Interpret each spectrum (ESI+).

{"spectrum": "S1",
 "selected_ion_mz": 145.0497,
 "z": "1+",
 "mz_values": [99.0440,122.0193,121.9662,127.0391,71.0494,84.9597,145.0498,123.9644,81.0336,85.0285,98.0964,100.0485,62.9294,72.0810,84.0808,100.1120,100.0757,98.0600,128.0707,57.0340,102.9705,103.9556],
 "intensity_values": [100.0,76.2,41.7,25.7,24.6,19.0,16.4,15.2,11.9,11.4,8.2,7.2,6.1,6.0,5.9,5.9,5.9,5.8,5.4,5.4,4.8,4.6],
 "assignment": ["C5H7O2+","","","C6H7O3+","C4H7O+","","C6H9O4+ precursor","","C5H5O+","C4H5O2+","","","","","","","","","","C3H5O+","",""]}
Interpretation: Ion formula C6H9O4+; adduct and structure open. Estimated probability 1.00. RT 101 s.

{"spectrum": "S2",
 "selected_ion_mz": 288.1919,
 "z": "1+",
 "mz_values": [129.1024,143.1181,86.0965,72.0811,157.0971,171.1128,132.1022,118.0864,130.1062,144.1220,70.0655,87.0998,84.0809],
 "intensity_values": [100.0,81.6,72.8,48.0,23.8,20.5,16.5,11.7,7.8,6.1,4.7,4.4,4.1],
 "assignment": ["C6H13N2O+","C7H15N2O+","C5H12N+","C4H10N+","C7H13N2O2+","C8H15N2O2+","C6H14NO2+","C5H12NO2+","","","C4H8N+","","C5H10N+"]}
Interpretation: Ion C13H26N3O4+, likely [M+H]+ of C13H25N3O4; structure open. Class: Carboxylic acids and derivatives. Estimated probability 0.95. RT 109 s.
Structure candidates for C13H25N3O4 [M+H]+, most likely first: 32% Gly-Val-Leu, CC(C)CC(NC(=O)C(NC(=O)CN)C(C)C)C(=O)O; 7% Gly-Val-Ile, CCC(C)C(NC(=O)C(NC(=O)CN)C(C)C)C(=O)O; 61% not listed

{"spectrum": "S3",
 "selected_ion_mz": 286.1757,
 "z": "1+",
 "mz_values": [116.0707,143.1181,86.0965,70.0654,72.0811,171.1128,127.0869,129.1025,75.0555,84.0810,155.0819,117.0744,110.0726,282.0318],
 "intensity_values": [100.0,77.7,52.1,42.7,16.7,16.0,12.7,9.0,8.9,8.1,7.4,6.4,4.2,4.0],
 "assignment": ["C5H10NO2+","C7H15N2O+","C5H12N+","C4H8N+","C4H10N+","","C6H11N2O+","C6H13N2O+","","C5H10N+","","","",""]}
Interpretation: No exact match. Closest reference: Leucylproline, CC(C)CC(N)C(=O)N1CCCC1C(=O)O ([M+H]+ 229.1547), shifted by +57.0215 (+C2H3NO). Likely C13H23N3O4, observed as [M+H]+. The link is tentative. RT 97 s.

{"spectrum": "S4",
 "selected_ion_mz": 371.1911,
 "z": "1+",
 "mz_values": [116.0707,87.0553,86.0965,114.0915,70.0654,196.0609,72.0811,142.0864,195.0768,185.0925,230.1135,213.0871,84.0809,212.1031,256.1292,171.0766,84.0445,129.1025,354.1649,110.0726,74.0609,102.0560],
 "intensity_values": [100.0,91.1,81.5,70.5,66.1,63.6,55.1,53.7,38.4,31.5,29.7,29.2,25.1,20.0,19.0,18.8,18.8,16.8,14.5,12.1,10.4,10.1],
 "assignment": ["C5H10NO2+","C3H7N2O+","C5H12N+","C6H12NO+","C4H8N+","C9H10NO4+","C4H10N+","C7H12NO2+","C9H11N2O3+","C8H13N2O3+","C9H16N3O4+","C9H13N2O4+","C5H10N+","C9H14N3O3+","C11H18N3O4+","C7H11N2O3+","C4H6NO+","C6H13N2O+","C16H24N3O6+","","C3H8NO+","C4H8NO2+"]}
Interpretation: Ion C16H27N4O6+, likely [M+H]+ of C16H26N4O6; structure open. Estimated probability 1.00. RT 101 s.
Structure candidates for C16H26N4O6 [M+H]+, most likely first: 10% CC(=O)NC(C(=O)NC(CC(N)=O)C(=O)N1CCCC1C(=O)O)C(C)C (in silico); 90% not listed

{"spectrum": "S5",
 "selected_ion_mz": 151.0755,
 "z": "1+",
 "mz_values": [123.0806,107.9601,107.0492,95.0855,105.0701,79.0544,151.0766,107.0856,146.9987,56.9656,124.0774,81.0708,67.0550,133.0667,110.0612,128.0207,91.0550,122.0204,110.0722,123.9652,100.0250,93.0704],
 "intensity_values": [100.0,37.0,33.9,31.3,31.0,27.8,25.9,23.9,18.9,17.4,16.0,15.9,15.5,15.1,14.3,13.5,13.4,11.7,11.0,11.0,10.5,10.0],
 "assignment": ["C8H11O+","","C7H7O+","C7H11+","C8H9+","C6H7+","C9H11O2+ precursor","C8H11+","","","","C6H9+","C5H7+","","","","C7H7+","","","","","C7H9+"]}
Interpretation: Ion formula C9H11O2+; adduct and structure open. Estimated probability 1.00. RT 111 s.
Structure candidates for C9H10O2 [M+H]+, most likely first: 10% 2-Ethyl-4-(2-furanyl)-2-propenal, CCC(C=O)=Cc1ccco1; 5% 3-(2-methyl-3-oxocyclopenten-1-yl)prop-2-enal, CC1=C(C=CC=O)CCC1=O; 5% 3-methyl-5,6-dihydro-4H-1-benzofuran-2-one, CC1=C2CCCC=C2OC1=O; 80% not listed

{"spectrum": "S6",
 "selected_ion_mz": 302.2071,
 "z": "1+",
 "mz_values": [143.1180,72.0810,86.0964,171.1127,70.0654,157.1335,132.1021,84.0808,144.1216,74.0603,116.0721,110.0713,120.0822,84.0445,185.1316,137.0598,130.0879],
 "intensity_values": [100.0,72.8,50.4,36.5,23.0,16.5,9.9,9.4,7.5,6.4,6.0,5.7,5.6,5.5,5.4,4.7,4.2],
 "assignment": ["C7H15N2O+","C4H10N+","C5H12N+","C8H15N2O2+","C4H8N+","C8H17N2O+","C6H14NO2+","C5H10N+","","C3H8NO+","","C5H8N3+","","C4H6NO+","","C8H9O2+",""]}
Interpretation: Ion C14H28N3O4+, likely [M+H]+ of C14H27N3O4; structure open. Estimated probability 0.98. RT 108 s.
Structure candidates for C14H27N3O4 [M+H]+, most likely first: 17% Ala-Val-Ile, CCC(C)C(NC(=O)C(NC(=O)C(C)N)C(C)C)C(=O)O; 12% Ala-Val-Leu, CC(C)CC(NC(=O)C(NC(=O)C(C)N)C(C)C)C(=O)O; 71% not listed

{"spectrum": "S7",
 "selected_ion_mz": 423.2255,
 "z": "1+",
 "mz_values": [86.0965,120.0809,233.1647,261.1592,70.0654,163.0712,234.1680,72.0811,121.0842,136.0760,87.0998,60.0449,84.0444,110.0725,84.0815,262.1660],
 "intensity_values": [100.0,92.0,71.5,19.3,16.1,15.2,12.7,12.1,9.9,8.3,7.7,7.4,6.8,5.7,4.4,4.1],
 "assignment": ["C5H12N+","C8H10N+","C14H21N2O+","C15H21N2O2+","C4H8N+","C5H11N2O4+","","C4H10N+","","C8H10NO+","","C2H6NO+","C4H6NO+","","C5H10N+","C12H24NO5+"]}
Interpretation: Ion C20H31N4O6+, likely [M+H]+ of C20H30N4O6; structure open. Class: Polypeptides. Estimated probability 0.93. RT 99 s.

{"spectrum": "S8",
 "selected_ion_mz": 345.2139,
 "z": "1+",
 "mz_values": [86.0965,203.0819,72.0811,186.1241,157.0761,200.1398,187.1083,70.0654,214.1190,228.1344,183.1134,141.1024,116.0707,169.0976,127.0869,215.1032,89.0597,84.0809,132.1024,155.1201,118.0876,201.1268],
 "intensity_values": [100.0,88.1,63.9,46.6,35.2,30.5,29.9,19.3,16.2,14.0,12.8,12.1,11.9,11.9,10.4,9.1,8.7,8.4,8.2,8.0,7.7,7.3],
 "assignment": ["C5H12N+","","C4H10N+","C8H16N3O2+","C10H9N2+","C9H18N3O2+","C8H15N2O3+","C4H8N+","C9H16N3O3+","C10H18N3O3+","C9H15N2O2+","C7H13N2O+","C5H10NO2+","C8H13N2O2+","C6H11N2O+","C9H15N2O4+","C4H9O2+","C5H10N+","C6H14NO2+","","",""]}
Interpretation: Ion C15H29N4O5+, likely [M+H]+ of C15H28N4O5; structure open. Class: Polypeptides. Estimated probability 0.98. RT 110 s.
Structure candidates for C15H28N4O5 [M+H]+, most likely first: 11% Leu-Asn-Val, CC(C)CC(N)C(=O)NC(CC(N)=O)C(=O)NC(C(=O)O)C(C)C; 10% Ile-Asn-Val, CCC(C)C(N)C(=O)NC(CC(N)=O)C(=O)NC(C(=O)O)C(C)C; 79% not listed

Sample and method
Species: Mus musculus
Mass spectrometer: Q-Exactive
Study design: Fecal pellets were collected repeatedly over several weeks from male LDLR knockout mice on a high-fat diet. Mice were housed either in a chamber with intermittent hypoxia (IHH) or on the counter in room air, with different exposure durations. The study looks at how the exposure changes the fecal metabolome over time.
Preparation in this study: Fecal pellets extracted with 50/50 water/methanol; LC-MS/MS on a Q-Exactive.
Time: collection 9
Treatment: intermittent hypoxia (IHH)
Dose: 4 weeks
Medium: high-fat diet
Material: feces
Latitude and longitude as deposited: 32.84 N, 117.26 W
Extract: 50/50 water/methanol
Setting: In chamber
Cage: 9
Genotype: LDLR knockout
Data set: Mouse Fecal Metabolites
